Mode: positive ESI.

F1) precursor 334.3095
79.054 102 C6H7+
81.070 862 C6H9+
83.085 156 C6H11+
91.054 53 C7H7+
93.070 201 C7H9+
95.085 999 C7H11+
97.101 129 C7H13+
105.070 84 C8H9+
107.085 199 C8H11+
109.101 606 C8H13+
114.091 51 C6H12NO+
119.085 79 C9H11+
121.101 363 C9H13+
123.117 313 C9H15+
128.107 58 C7H14NO+
131.085 93 C10H11+
133.101 116 C10H13+
135.116 263 C10H15+
137.132 188 C10H17+
145.101 110 C11H13+
147.116 112 C11H15+
149.132 176 C11H17+
151.148 111 C11H19+
159.117 84 C12H15+
161.132 72 C12H17+
163.148 110 C12H19+
165.163 67 C12H21+
173.132 92 C13H17+
177.164 66 C13H21+
187.147 91
201.163 54
219.210 52 C16H27+
289.288 107 C21H37+ (CH3NO lost)
299.272 163 C22H35+ (H2O + NH3 lost)
317.283 929 C22H37O+ (NH3 lost)
334.309 359 C22H40NO+ (precursor)
Call: Ion formula C22H40NO+; adduct and structure open. (p = 1.00). RT 5.6 min.

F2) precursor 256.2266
79.054 39
81.070 716 C6H9+
83.085 488 C6H11+
85.065 76 C5H9O+
91.054 70 C7H7+
93.070 95 C7H9+
95.085 999 C7H11+
97.065 96 C6H9O+
97.101 726 C7H13+
99.080 36
105.070 97 C8H9+
107.085 170 C8H11+
109.101 522 C8H13+
111.080 84 C7H11O+
111.117 276 C8H15+
119.085 139 C9H11+
121.101 466 C9H13+
123.117 339 C9H15+
125.096 122 C8H13O+
125.132 35
133.101 201 C10H13+
135.116 129 C10H15+
137.096 86 C9H13O+
137.132 201 C10H17+
139.111 198 C9H15O+
147.117 224
151.112 91
161.132 124 C12H17+ (C3H13NO2 lost)
165.127 153
175.148 40 C13H19+ (C2H11NO2 lost)
179.179 83 C13H23+ (C2H7NO2 lost)
203.179 569 C15H23+ (2 H2O + NH3 lost)
221.190 382 C15H25O+ (H2O + NH3 lost)
238.216 38
239.200 131 C15H27O2+ (NH3 lost)
256.226 277 C15H30NO2+ (precursor)
Call: Ion formula C15H30NO2+; adduct and structure open. (p = 0.99). RT 4.4 min.

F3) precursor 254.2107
79.054 58 C6H7+
81.070 177 C6H9+
83.086 58 C6H11+
93.070 88 C7H9+
95.085 417 C7H11+
97.101 91 C7H13+
107.085 169 C8H11+
109.101 327 C8H13+
111.080 83 C7H11O+
119.085 30
121.101 198 C9H13+
123.116 42 C9H15+
131.085 39
135.117 151 C10H15+
145.100 22
149.132 49 C11H17+
159.117 36
191.179 112 C14H23+ (CH5NO2 lost)
201.163 61 C15H21+ (2 H2O + NH3 lost)
209.189 51 C14H25O+ (CH3NO lost)
219.174 44 C15H23O+ (H2O + NH3 lost)
237.184 999 C15H25O2+ (NH3 lost)
254.211 138 C15H28NO2+ (precursor)
Call: Ion formula C15H28NO2+; adduct and structure open. (p = 0.97). RT 4.2 min.

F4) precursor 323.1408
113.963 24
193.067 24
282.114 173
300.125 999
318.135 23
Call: No confident match or formula. RT 4.8 min.

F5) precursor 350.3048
79.054 151 C6H7+
81.070 347 C6H9+
83.085 85 C6H11+
85.101 49 C6H13+
89.060 74
91.054 66 C7H7+
93.070 317 C7H9+
95.049 61 C6H7O+
95.085 320 C7H11+
97.101 59 C7H13+
105.070 107 C8H9+
107.085 237 C8H11+
109.101 147 C8H13+
119.085 62 C9H11+
121.101 277 C9H13+
123.116 74 C9H15+
131.085 59 C10H11+
133.101 69 C10H13+
135.116 200 C10H15+
145.101 56 C11H13+
147.116 93 C11H15+
149.132 185 C11H17+
151.096 112
151.111 53 C10H15O+
159.116 53 C12H15+
161.132 55 C12H17+
163.148 211 C12H19+
173.132 50 C13H17+
175.148 61 C13H19+
177.163 50 C13H21+
180.174 172 C12H22N+
193.158 68 C13H21O+
226.180 761 C13H24NO2+
315.267 180 C22H35O+ (H2O + NH3 lost)
333.278 999 C22H37O2+ (NH3 lost)
350.305 216 C22H40NO2+ (precursor)
Call: Ion formula C22H40NO2+; adduct and structure open. (p = 0.99). RT 5.9 min.

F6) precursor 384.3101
81.033 48 C5H5O+
81.070 236 C6H9+
85.065 48 C5H9O+
88.076 48 C4H10NO+
91.054 55 C7H7+
93.070 107 C7H9+
95.086 156 C7H11+
99.080 218 C6H11O+
105.070 57 C8H9+
107.085 89 C8H11+
119.085 65 C9H11+
121.101 191 C9H13+
123.117 51 C9H15+
125.096 71 C8H13O+
131.085 65 C10H11+
133.101 66 C10H13+
147.116 62 C11H15+
149.132 89 C11H17+
177.127 71 C12H17O+
212.164 315 C12H22NO2+
215.179 78
217.158 54
226.180 103 C13H24NO2+
233.189 393
235.169 679
247.205 61
250.215 52 C16H28NO+
251.200 72 C16H27O2+
252.195 229 C15H26NO2+
303.267 64 C21H35O+ (CH7NO3 lost)
313.251 66 C22H33O+ (H9NO3 lost)
319.150 59
331.262 999 C22H35O2+ (2 H2O + NH3 lost)
348.290 641 C22H38NO2+ (2 H2O lost)
349.272 259 C22H37O3+ (H2O + NH3 lost)
366.302 60
Call: Ion formula C22H42NO4+; adduct and structure open. (p = 0.98). RT 4.4 min.

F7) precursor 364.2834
79.054 28
81.034 26
81.070 117 C6H9+
83.085 85 C6H11+
85.065 26
93.070 104 C7H9+
95.049 67 C6H7O+
95.085 178 C7H11+
99.080 423 C6H11O+
105.070 29
107.085 75 C8H11+
119.085 58 C9H11+
121.101 75 C9H13+
131.086 61 C10H11+
133.101 72 C10H13+
135.080 28
135.116 30
137.096 26
147.117 47 C11H15+
149.132 49 C11H17+
151.111 213 C10H15O+
159.116 27
161.132 93 C12H17+
165.127 52 C11H17O+
179.107 30
187.148 25
191.143 58 C13H19O+
205.158 25
212.164 89 C12H22NO2+
231.174 28
249.184 494 C16H25O2+
301.252 63 C21H33O+ (CH5NO2 lost)
311.236 109 C22H31O+ (2 H2O + NH3 lost)
329.247 243 C22H33O2+ (H2O + NH3 lost)
347.257 999 C22H35O3+ (NH3 lost)
364.283 55 C22H38NO3+ (precursor)
Call: Ion formula C22H38NO3+; adduct and structure open. (p = 0.99). RT 5.1 min.

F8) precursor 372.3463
81.070 478 C6H9+
83.085 711 C6H11+
85.101 138 C6H13+
93.070 84 C7H9+
95.085 519 C7H11+
97.065 84 C6H9O+
97.101 999 C7H13+
107.085 140 C8H11+
109.101 316 C8H13+
111.117 494 C8H15+
119.085 153 C9H11+
121.101 229 C9H13+
123.117 196 C9H15+
125.132 179 C9H17+
133.101 163 C10H13+
135.116 192 C10H15+
137.132 127 C10H17+
139.111 97 C9H15O+
141.127 78 C9H17O+
147.116 138 C11H15+
149.132 116 C11H17+
151.147 86 C11H19+
161.132 117 C12H17+
163.148 80 C12H19+
175.147 147 C13H19+
179.141 82
189.163 107 C14H21+
193.158 94 C13H21O+
301.288 267 C22H37+ (H9NO3 lost)
309.314 92 C21H41O+ (CH5NO2 lost)
319.299 555 C22H39O+ (2 H2O + NH3 lost)
336.326 198 C22H42NO+ (2 H2O lost)
337.308 161 C22H41O2+ (H2O + NH3 lost)
354.336 367 C22H44NO2+ (H2O lost)
355.320 273 C22H43O3+ (NH3 lost)
372.345 124 C22H46NO3+ (precursor)
Call: Ion formula C22H46NO3+; adduct and structure open. (p = 1.00). RT 5.4 min.

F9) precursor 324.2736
85.065 24
95.049 34
95.085 21
97.101 34
101.096 41 C6H13O+
103.907 21
115.112 736 C7H15O+
117.091 319 C6H13O2+
119.085 27
131.923 23
154.984 20
173.153 999 C10H21O2+
255.109 25
307.247 491 C16H35O5+ (NH3 lost)
Call: C16H38NO5+; most likely C16H34O5 as [M+NH4]+. No structure assigned. Class: Organooxygen compounds. (p = 0.99). RT 4.2 min.
Structure candidates for C16H34O5 [M+NH4]+, most likely first: CCCCOCC(C)OCC(C)OCC(C)OCC(C)O: 0.45 | 3-[3-[3-(3-butoxypropoxy)propoxy]propoxy]propan-1-ol, CCCCOCCCOCCCOCCCOCCCO: 0.16 | 2-[2-[2-(2-butoxypropoxy)propoxy]propoxy]propan-1-ol, CCCCOC(C)COC(C)COC(C)COC(C)CO: 0.04 | none of these: 0.35

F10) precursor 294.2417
79.054 154 C6H7+
81.070 264 C6H9+
83.085 76 C6H11+
89.060 182
91.054 117 C7H7+
93.070 279 C7H9+
95.085 306 C7H11+
97.064 58 C6H9O+
99.080 748 C6H11O+
105.070 132 C8H9+
107.049 48 C7H7O+
107.085 197 C8H11+
109.101 82 C8H13+
119.085 161 C9H11+
121.101 290 C9H13+
131.085 46 C10H11+
133.101 178 C10H13+
135.116 336 C10H15+
137.133 61 C10H17+
145.101 136 C11H13+
147.116 71 C11H15+
149.132 102 C11H17+
151.096 107
151.111 364 C10H15O+
159.116 56 C12H15+
161.132 469 C12H17+
163.111 178 C11H15O+
171.117 63
175.148 96 C13H19+
179.143 999 C12H19O+
196.169 409 C12H22NO+ (C6H10O lost)
241.195 106 C18H25+ (2 H2O + NH3 lost)
259.205 252 C18H27O+ (H2O + NH3 lost)
276.231 49 C18H30NO+ (H2O lost)
277.214 485 C18H29O2+ (NH3 lost)
294.241 225 C18H32NO2+ (precursor)
Call: Ion formula C18H32NO2+; adduct and structure open. (p = 0.99). RT 4.7 min.

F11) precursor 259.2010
79.054 50 C6H7+
81.070 203 C6H9+
83.085 416 C6H11+
84.044 25
84.081 24
85.101 343 C6H13+
86.060 78 C4H8NO+
93.070 31 C7H9+
95.085 297 C7H11+
97.065 23
97.101 687 C7H13+
100.076 21
107.085 67 C8H11+
109.101 80 C8H13+
111.080 22
111.117 452 C8H15+
112.076 25
112.113 15
114.091 15
119.085 19
121.101 109 C9H13+
125.097 18
125.132 58 C9H17+
130.087 15
135.117 71 C10H15+
140.107 17
144.102 47 C7H14NO2+
147.116 24
157.064 20
158.117 24
172.133 52 C9H18NO2+ (C4H9NO lost)
177.163 33
224.164 86 C13H22NO2+ (H2O + NH3 lost)
242.149 25
242.174 599 C13H24NO3+ (NH3 lost)
259.201 999 C13H27N2O3+ (precursor)
Call: Ion formula C13H27N2O3+; adduct and structure open. (p = 0.94). RT 4.3 min.

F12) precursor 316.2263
81.070 28
91.054 32
105.070 22
106.086 26
117.070 303 C9H9+
129.070 999 C10H9+
131.085 37
141.069 75 C11H9+
143.085 205 C11H11+
147.116 34
155.085 21
157.101 228 C12H13+
165.127 49 C11H17O+
167.085 24
169.101 38
171.116 167 C13H15+
181.101 57
183.117 25
185.132 24
195.117 24
263.178 43 C20H23+ (2 H2O + NH3 lost)
281.189 99 C20H25O+ (H2O + NH3 lost)
299.199 46 C20H27O2+ (NH3 lost)
316.225 106 C20H30NO2+ (precursor)
Call: Ion formula C20H30NO2+; adduct and structure open. (p = 1.00). RT 4.8 min.

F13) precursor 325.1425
109.101 42 C8H13+
167.085 282 C13H11+
178.077 25
179.085 51 C14H11+
195.080 326 C14H11O+
205.063 32
209.117 131 C12H17O3+
223.075 905 C15H11O2+
233.059 188
237.111 118 C13H17O4+ (C7H4 lost)
251.070 999 C16H11O3+ (C4H10O lost)
279.101 148 C18H15O3+ (C2H6O lost)
Call: Ion formula C20H21O4+; adduct and structure open. (p = 1.00). RT 5.1 min.

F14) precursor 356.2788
89.060 221
93.070 69 C7H9+
121.064 554 C8H9O+
133.086 161
139.075 62 C8H11O2+
147.080 33
165.091 429 C10H13O2+
183.101 20
209.116 40
227.127 999 C12H19O4+
Call: Ion formula C20H38NO4+; adduct and structure open. Class: Benzene and substituted derivatives. (p = 1.00). RT 5.3 min.

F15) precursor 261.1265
91.054 999 C7H7+
103.054 29
105.033 31
105.070 31
115.054 133 C9H7+
117.069 57 C9H9+
129.069 42 C10H9+
131.049 187 C9H7O+
155.085 42 C12H11+
157.065 56 C11H9O+
165.069 51 C13H9+ (C6H8O lost)
167.085 89 C13H11+ (C6H6O lost)
170.073 23
183.080 69 C13H11O+ (C6H6 lost)
193.101 137 C15H13+ (C4H4O lost)
217.100 24
228.093 85
233.132 40
243.116 115 C19H15+ (H2O lost)
261.127 318 C19H17O+ (precursor)
Call: Ion formula C19H17O+; adduct and structure open. (p = 1.00). RT 5.4 min.

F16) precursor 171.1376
81.070 22
83.049 21
83.086 810 C6H11+ (C4H8O2 lost)
85.101 153 C6H13+ (C4H6O2 lost)
87.080 186 C5H11O+ (C5H8O lost)
88.952 301
89.071 386
90.948 31
93.070 30
95.085 24
97.065 58 C6H9O+ (C4H10O lost)
97.101 80 C7H13+ (C3H6O2 lost)
101.060 214 C5H9O2+ (C5H10 lost)
101.096 73 C6H13O+ (C4H6O lost)
106.963 72
107.085 50 C8H11+ (C2H8O2 lost)
109.101 20
111.080 84 C7H11O+ (C3H8O lost)
115.075 229 C6H11O2+ (C4H8 lost)
124.974 24
125.132 999 C9H17+ (CH2O2 lost)
126.055 21
129.091 145 C7H13O2+ (C3H6 lost)
129.100 23
129.959 26
130.086 27
135.116 33
143.085 84
143.143 22
147.945 72
147.970 135
153.090 28
153.127 107 C10H17O+ (H2O lost)
156.093 355
165.980 55
171.137 558 C10H19O2+ (precursor)
Call: C10H19O2+; most likely C10H18O2 as [M+H]+. No structure assigned. (p = 0.97). RT 4.6 min.

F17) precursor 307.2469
97.101 97 C7H13+
99.080 21
101.096 70 C6H13O+
115.112 999 C7H15O+
117.091 573 C6H13O2+
173.153 877 C10H21O2+
175.132 37
266.082 90
284.094 360
307.247 100 C16H35O5+ (precursor)
Call: C16H35O5+; most likely C16H34O5 as [M+H]+. No structure assigned. Class: Organooxygen compounds. (p = 0.96). RT 4.2 min.

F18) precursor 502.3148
85.065 47 C5H9O+
91.054 62 C7H7+
93.070 29
105.069 34 C8H9+
111.080 67
125.042 25
127.075 56
133.101 999 C10H13+
147.080 34 C10H11O+
149.096 227 C10H13O+
153.091 53 C9H13O2+
171.101 159 C9H15O3+
175.987 37
189.112 172 C9H17O4+
210.993 31
282.694 30
309.255 33
316.997 28
382.003 29
Call: Level 3: C29H40O6 | [M+NH4]+ | CCCc1ccc(C2OC(C(O)CO)C3OC(c4ccc(CCC)cc4)OC(CCC)C3O2)cc1 or isomer. Compound class: Benzenoids > Benzene and substituted derivatives. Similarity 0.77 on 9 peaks. RT 6.1 min.

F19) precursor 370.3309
81.070 530 C6H9+
83.086 259 C6H11+
93.070 106 C7H9+
95.085 773 C7H11+
97.101 190 C7H13+
107.085 147 C8H11+
109.101 485 C8H13+
111.080 62 C7H11O+
111.117 39
119.085 67 C9H11+
121.101 171 C9H13+
123.116 235 C9H15+
127.111 39
131.085 36
133.101 90 C10H13+
135.117 146 C10H15+
137.132 88 C10H17+
147.117 65 C11H15+
149.133 92 C11H17+
161.132 86 C12H17+
163.147 123 C12H19+
175.147 116 C13H19+
179.179 37
180.175 103 C12H22N+
189.164 108 C14H21+
193.158 85 C13H21O+
195.137 74 C12H19O2+
214.180 67 C12H24NO2+
226.180 224 C13H24NO2+
228.196 201 C13H26NO2+
242.210 207 C14H28NO2+
243.195 413 C14H27O3+
299.273 72 C22H35+ (H9NO3 lost)
317.281 184 C22H37O+ (2 H2O + NH3 lost)
335.293 999 C22H39O2+ (H2O + NH3 lost)
352.320 452 C22H42NO2+ (H2O lost)
Call: C22H44NO3+; most likely C22H43NO3 as [M+H]+. No structure assigned. (p = 0.78). RT 5.3 min.

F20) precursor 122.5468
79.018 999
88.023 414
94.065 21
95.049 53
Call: Unknown. RT 5.5 min.

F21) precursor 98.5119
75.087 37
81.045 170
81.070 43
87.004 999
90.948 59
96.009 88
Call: Unassigned. RT 4.4 min.

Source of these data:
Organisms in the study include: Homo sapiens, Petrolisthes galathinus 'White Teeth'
MS platform: Q Exactive
Preparation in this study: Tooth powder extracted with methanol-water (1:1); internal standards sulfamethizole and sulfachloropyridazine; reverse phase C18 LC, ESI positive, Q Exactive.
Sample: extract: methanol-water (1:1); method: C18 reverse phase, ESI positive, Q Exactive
Data set: phase2 1000 teeth
Tags: Teeth, Stains
